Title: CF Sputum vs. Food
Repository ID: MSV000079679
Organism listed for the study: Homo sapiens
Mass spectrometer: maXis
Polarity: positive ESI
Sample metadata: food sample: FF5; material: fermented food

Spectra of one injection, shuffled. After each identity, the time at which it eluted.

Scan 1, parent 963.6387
- Mz 310.3062 Int 4
- Mz 341.3034 Int 28
- Mz 342.3113 Int 9
- Mz 343.3108 Int 3
- Mz 421.2718 Int 4
- Mz 464.3157 Int 25
- Mz 465.3146 Int 7
- Mz 482.3238 Int 100 C23H49NO7P+
- Mz 483.3274 Int 26
- Mz 484.3314 Int 8
- Mz 504.3130 Int 3
Scan 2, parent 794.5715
- Mz 184.0743 Int 100 C5H15NO4P+
- Mz 185.0784 Int 16
- Mz 186.0744 Int 8
- Mz 341.3050 Int 10 C21H41O3+
- Mz 357.3140 Int 5 C25H41O+
- Mz 494.5462 Int 6
- Mz 577.5157 Int 7
- Mz 605.5494 Int 9 C39H73O4+
- Mz 606.5540 Int 6
- Mz 653.5532 Int 21 C43H73O4+
- Mz 654.5472 Int 17
- Mz 655.5594 Int 12
- Mz 655.6642 Int 6
- Mz 790.6271 Int 6
Scan 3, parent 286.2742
- Mz 86.0578 Int 8
- Mz 88.0771 Int 7
- Mz 95.0859 Int 6 C7H11+
- Mz 98.9745 Int 7
- Mz 100.0759 Int 19 C5H10NO+
- Mz 102.0956 Int 7
- Mz 103.0661 Int 6
- Mz 106.0876 Int 7
- Mz 107.0841 Int 6
- Mz 198.1117 Int 6
- Mz 268.2634 Int 100 C17H34NO+ loss of H2O
- Mz 269.2677 Int 24
- Mz 270.2740 Int 10
- Mz 286.2768 Int 18 C17H36NO2+ precursor
Scan 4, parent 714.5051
- Mz 123.1180 Int 23
- Mz 133.0832 Int 25
- Mz 179.1300 Int 21 C11H17NO+•
- Mz 180.1451 Int 21
- Mz 232.0991 Int 24
- Mz 266.2887 Int 24
- Mz 292.3033 Int 21
- Mz 573.4890 Int 100 C37H65O4+
- Mz 574.4980 Int 47 C33H69NO4P+
- Mz 575.5021 Int 24 C37H67O4+
- Mz 577.5184 Int 46 C37H69O4+
- Mz 710.6244 Int 29
- Mz 711.4661 Int 26
- Mz 712.6384 Int 28
Scan 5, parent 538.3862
- Mz 73.9693 Int 11
- Mz 85.1029 Int 11
- Mz 95.0849 Int 16 C7H11+
- Mz 125.0805 Int 11
- Mz 180.2336 Int 11
- Mz 264.2697 Int 59 C18H34N+
- Mz 282.2776 Int 21
- Mz 297.2595 Int 12
- Mz 299.2093 Int 10
- Mz 341.3472 Int 12
- Mz 367.3778 Int 13
- Mz 397.3681 Int 100 C25H49O3+
- Mz 398.3710 Int 28
- Mz 536.5799 Int 38
Scan 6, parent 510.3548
- Mz 103.0741 Int 5
- Mz 106.0875 Int 6
- Mz 155.0101 Int 9 C3H8O5P+
- Mz 184.0787 Int 5
- Mz 190.0671 Int 5
- Mz 225.0871 Int 5
- Mz 270.2832 Int 7
- Mz 338.3434 Int 27 C22H44NO+
- Mz 339.3470 Int 8
- Mz 369.3355 Int 100 C23H45O3+
- Mz 370.3396 Int 21
- Mz 371.3422 Int 8
- Mz 449.2951 Int 7
- Mz 508.5479 Int 37
Scan 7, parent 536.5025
- Mz 82.0659 Int 7 C5H8N+
- Mz 95.0837 Int 8
- Mz 109.0992 Int 8
- Mz 111.1180 Int 10
- Mz 181.0210 Int 8
- Mz 252.2687 Int 17 C17H34N+
- Mz 254.2441 Int 8
- Mz 264.2682 Int 100 C18H34N+
- Mz 265.2707 Int 28
- Mz 282.2788 Int 31 C18H36NO+
- Mz 282.3148 Int 14 C19H40N+
- Mz 519.5080 Int 9
- Mz 533.4416 Int 9
- Mz 534.5568 Int 9

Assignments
1 (963.6387): Composition C46H97N2O14P2+; not identified further. Class: Glycerophospholipids. Elutes at 444 s.
2 (794.5715): Composition C45H81NO8P+; not identified further. Class: Glycerophospholipids. Elutes at 561 s.
3 (286.2742): Composition C17H36NO2+; not identified further. Elutes at 368 s.
4 (714.5051): [M+H]+ of PE 34:3, C39H72NO8P (rule-based lipid annotation). Elutes at 692 s.
5 (538.3862): Composition C27H57NO7P+; not identified further. Class: Glycerophospholipids. Elutes at 528 s.
6 (510.3548): Composition C25H53NO7P+; not identified further. Class: Glycerophospholipids. Elutes at 490 s.
7 (536.5025): Cer 18:1;O2/16:1, C34H65NO3, [M+H]+; ceramide by its class-specific fragments. Elutes at 741 s.
